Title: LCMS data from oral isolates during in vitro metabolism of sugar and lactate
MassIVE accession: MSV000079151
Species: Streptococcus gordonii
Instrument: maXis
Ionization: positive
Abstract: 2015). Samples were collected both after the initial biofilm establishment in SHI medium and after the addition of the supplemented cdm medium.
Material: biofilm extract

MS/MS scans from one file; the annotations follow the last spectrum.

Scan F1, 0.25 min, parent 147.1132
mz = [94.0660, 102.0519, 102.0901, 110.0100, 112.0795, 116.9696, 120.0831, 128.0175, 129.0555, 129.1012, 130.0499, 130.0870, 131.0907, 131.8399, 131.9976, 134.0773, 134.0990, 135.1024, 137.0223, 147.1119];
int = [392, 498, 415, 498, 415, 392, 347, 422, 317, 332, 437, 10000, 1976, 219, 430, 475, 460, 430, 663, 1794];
ion = ["", "", "C5H12NO+ loss of CH3NO", "", "", "", "", "", "", "", "", "C6H12NO2+ loss of NH3", "", "", "", "", "", "", "", "C6H15N2O2+ (precursor)"]
Scan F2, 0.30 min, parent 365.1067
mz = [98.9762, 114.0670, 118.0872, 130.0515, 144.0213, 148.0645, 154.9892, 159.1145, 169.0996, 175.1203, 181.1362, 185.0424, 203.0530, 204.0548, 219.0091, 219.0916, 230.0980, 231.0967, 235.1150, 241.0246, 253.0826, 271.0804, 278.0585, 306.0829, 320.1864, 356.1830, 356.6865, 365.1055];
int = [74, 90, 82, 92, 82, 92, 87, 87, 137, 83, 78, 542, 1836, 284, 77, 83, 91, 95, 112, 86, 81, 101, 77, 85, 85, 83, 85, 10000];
ion = ["", "", "", "", "", "", "", "", "", "", "", "C6H10NaO5+", "C6H12NaO6+", "", "C5H8NaO8+", "", "", "", "C10H19O6+", "", "", "", "", "", "", "", "", "C12H22NaO11+ (precursor)"]
Scan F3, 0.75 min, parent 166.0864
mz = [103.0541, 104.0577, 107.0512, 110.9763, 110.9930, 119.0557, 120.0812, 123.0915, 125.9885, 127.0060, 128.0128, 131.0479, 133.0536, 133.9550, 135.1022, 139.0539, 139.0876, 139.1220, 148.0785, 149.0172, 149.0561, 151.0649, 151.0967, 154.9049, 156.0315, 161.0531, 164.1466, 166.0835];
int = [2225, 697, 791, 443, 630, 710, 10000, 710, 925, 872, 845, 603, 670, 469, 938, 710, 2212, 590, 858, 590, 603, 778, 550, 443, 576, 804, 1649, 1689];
ion = ["C8H7+ loss of CH5NO2", "", "", "", "", "", "C8H10N+ loss of CH2O2", "", "", "", "", "C9H7O+ loss of H2O + NH3", "", "", "", "", "", "", "", "", "", "", "", "", "", "", "", ""]
Scan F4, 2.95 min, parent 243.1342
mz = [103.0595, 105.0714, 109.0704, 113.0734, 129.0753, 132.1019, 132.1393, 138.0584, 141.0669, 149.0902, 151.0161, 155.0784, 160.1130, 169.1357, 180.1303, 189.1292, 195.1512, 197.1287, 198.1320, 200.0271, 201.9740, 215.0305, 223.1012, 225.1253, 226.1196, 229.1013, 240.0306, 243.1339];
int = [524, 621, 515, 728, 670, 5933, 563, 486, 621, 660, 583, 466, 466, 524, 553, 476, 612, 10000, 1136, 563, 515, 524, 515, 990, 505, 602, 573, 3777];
ion = ["", "C8H9+", "", "", "", "C6H14NO2+", "", "", "C6H9N2O2+", "C5H13N2O3+ loss of C6H6O", "", "", "", "", "", "", "", "C10H17N2O2+ loss of CH2O2", "", "", "", "", "", "C11H17N2O3+ loss of H2O", "", "", "", "C11H19N2O4+ (precursor)"]
Scan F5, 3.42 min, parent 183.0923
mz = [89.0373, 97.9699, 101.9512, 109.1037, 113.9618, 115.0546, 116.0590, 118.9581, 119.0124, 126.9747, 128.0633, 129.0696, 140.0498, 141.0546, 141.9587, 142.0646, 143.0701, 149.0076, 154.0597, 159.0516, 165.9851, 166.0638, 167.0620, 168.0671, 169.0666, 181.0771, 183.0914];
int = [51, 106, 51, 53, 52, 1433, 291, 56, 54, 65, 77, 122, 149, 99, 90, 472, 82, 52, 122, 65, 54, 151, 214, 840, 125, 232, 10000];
ion = ["", "", "", "", "", "C9H7+ loss of C3H4N2", "", "", "", "", "", "C10H9+ loss of C2H2N2", "C10H6N+ loss of C2H5N", "", "", "C10H8N+ loss of C2H3N", "", "", "", "", "", "C12H8N+ loss of NH3", "", "", "", "", "C12H11N2+ (precursor)"]
Scan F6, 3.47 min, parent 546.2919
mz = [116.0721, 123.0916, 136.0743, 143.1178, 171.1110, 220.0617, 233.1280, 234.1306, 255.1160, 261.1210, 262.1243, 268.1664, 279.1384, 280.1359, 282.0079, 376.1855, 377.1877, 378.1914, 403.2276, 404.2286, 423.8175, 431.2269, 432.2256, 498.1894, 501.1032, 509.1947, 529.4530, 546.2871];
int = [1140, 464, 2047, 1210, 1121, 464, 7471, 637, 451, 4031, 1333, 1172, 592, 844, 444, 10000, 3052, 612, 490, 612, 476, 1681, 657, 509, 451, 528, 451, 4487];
ion = ["C5H10NO2+", "C7H11N2+", "C8H10NO+", "C7H15N2O+", "", "", "C13H17N2O2+", "", "", "", "", "", "C19H19O2+", "", "", "", "", "", "", "", "", "C22H31N4O5+", "", "", "", "", "", "C27H40N5O7+ (precursor)"]
Scan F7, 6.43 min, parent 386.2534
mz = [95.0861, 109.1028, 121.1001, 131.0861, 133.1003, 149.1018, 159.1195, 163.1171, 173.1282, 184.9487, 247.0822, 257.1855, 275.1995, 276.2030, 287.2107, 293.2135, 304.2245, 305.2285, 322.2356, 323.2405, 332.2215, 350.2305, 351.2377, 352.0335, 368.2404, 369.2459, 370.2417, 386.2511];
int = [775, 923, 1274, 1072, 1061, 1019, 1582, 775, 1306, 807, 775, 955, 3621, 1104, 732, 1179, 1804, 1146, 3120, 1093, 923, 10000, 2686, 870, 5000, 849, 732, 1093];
ion = ["C7H11+", "C8H13+", "C9H13+", "C10H11+", "C10H13+", "", "", "", "", "", "", "", "C18H27O2+", "", "", "C18H29O3+ loss of C2H7NO3", "C19H30NO2+ loss of CH6O4", "C16H33O5+ loss of C4H3NO", "C19H32NO3+ loss of CH2O2 + H2O", "", "C20H30NO3+ loss of 3 H2O", "C20H32NO4+ loss of 2 H2O", "", "", "C20H34NO5+ loss of H2O", "", "", "C20H36NO6+ (precursor)"]
Scan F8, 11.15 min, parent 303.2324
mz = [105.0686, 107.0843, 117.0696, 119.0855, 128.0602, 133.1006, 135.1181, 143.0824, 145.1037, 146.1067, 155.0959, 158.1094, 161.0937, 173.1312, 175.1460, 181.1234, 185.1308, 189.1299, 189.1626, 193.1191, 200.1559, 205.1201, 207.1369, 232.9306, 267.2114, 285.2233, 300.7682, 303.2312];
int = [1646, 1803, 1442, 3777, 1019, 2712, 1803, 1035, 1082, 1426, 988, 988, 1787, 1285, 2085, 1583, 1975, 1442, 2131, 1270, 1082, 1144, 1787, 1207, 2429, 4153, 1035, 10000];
ion = ["C8H9+", "C8H11+", "C9H9+", "C9H11+", "", "C10H13+", "C10H15+", "", "", "", "", "", "", "C13H17+", "C13H19+", "C11H17O2+", "C14H17+", "", "C14H21+", "", "", "C13H17O2+ loss of C7H14", "C13H19O2+ loss of C7H12", "", "C20H27+ loss of 2 H2O", "C20H29O+ loss of H2O", "", "C20H31O2+ (precursor)"]
Scan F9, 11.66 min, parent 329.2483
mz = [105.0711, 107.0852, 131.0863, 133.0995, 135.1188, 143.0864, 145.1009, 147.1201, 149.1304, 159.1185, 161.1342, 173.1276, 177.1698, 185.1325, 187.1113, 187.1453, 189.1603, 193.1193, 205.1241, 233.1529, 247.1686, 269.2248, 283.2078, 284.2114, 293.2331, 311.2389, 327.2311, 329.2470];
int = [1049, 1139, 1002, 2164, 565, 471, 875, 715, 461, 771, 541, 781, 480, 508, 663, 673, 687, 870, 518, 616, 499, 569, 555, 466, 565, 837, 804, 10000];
ion = ["C8H9+", "C8H11+", "C10H11+", "C10H13+", "", "C11H11+", "C11H13+", "", "C11H17+", "", "", "", "", "C14H17+", "C13H15O+", "", "", "", "C13H17O2+", "C15H21O2+ loss of C7H12", "C16H23O2+ loss of C6H10", "C20H29+ loss of C2H4O2", "C20H27O+ loss of C2H6O", "", "", "C22H31O+ loss of H2O", "", "C22H33O2+ (precursor)"]
Scan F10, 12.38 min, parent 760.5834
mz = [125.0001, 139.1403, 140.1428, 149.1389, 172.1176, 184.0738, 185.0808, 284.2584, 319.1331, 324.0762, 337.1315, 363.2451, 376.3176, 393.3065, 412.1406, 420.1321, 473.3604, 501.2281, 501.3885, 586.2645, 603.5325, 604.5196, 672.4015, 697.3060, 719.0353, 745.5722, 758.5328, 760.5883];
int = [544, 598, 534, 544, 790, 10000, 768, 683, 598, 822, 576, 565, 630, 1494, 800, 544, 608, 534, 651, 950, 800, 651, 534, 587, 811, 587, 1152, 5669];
ion = ["C2H6O4P+", "", "C9H18N+", "", "", "", "C9H13O4+", "C17H34NO2+", "", "", "", "", "", "", "", "", "", "", "", "", "C39H71O4+", "", "", "", "", "", "", "C42H83NO8P+ (precursor)"]
Scan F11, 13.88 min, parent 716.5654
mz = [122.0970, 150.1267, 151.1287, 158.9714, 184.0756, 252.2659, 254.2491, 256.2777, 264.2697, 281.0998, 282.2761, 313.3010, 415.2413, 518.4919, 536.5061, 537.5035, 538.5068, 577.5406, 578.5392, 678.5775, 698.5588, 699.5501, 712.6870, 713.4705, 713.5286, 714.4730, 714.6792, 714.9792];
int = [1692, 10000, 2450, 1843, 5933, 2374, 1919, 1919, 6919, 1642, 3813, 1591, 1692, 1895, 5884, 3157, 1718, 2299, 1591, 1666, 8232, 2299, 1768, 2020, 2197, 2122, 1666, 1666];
ion = ["C8H12N+", "C10H16N+", "", "", "C12H10NO+", "C17H34N+", "C16H32NO+", "", "C18H34N+", "", "C18H36NO+", "", "", "C34H64NO2+", "C34H66NO3+", "C38H65O+", "", "", "", "", "", "", "", "", "", "", "", ""]

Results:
F1 (147.1132): Composition C6H15N2O2+; not identified further. (p = 0.99)
F2 (365.1067): Composition C12H22NaO11+; not identified further. (p = 0.98)
F3 (166.0864): Ion C9H12NO2+, likely [M+H]+ of C9H11NO2; structure open. (p = 0.90).
Candidates, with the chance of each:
Phenylalanine, NC(Cc1ccccc1)C(=O)O as [M+H]+ 0.07
Cinnamic acid, O=C(O)C=Cc1ccccc1 as [M+NH4]+ 0.03
not listed 0.90
F4 (243.1342): Ion C11H19N2O4+, likely [M+H]+ of C11H18N2O4; structure open. Class: Carboxylic acids and derivatives.
Candidates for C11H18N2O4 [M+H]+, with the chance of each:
Pyroglutamylleucine, CC(C)CC(NC(=O)C1CCC(=O)N1)C(=O)O 0.38
PyroglutamylIsoleucine, CCC(C)C(NC(=O)C1CCC(=O)N1)C(=O)O 0.06
2-[(5-oxopyrrolidine-2-carbonyl)amino]hexanoic acid, CCCCC(NC(=O)C1CCC(=O)N1)C(=O)O 0.03
not listed 0.53
F5 (183.0923): Composition C12H11N2+; not identified further. Class: Harmala alkaloids. (p = 1.00)
F6 (546.2919): Ion C27H40N5O7+, likely [M+H]+ of C27H39N5O7; structure open. Class: Polypeptides.
Candidates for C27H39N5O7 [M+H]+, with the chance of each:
CC(N)C(=O)NC(C(=O)N1CCCC1C(=O)NC(Cc1ccc(O)cc1)C(=O)N1CCCC1C(=O)O)C(C)C 0.09
CCC(C)C(NC(=O)CN)C(=O)N1CCCC1C(=O)NC(Cc1ccc(O)cc1)C(=O)N1CCCC1C(=O)O (in silico) 0.03
not listed 0.88
F7 (386.2534): Ion C20H36NO6+, likely [M+H]+ of C20H35NO6; structure open.
F8 (303.2324): Composition C20H31O2+; not identified further. (p = 0.99)
F9 (329.2483): Composition C22H33O2+; not identified further.
F10 (760.5834): Lipid PC 34:1 (C42H82NO8P, [M+H]+); chains and positions are not fixed.
F11 (716.5654): [M+H]+ of PC O-32:2, C40H78NO7P (rule-based lipid annotation).
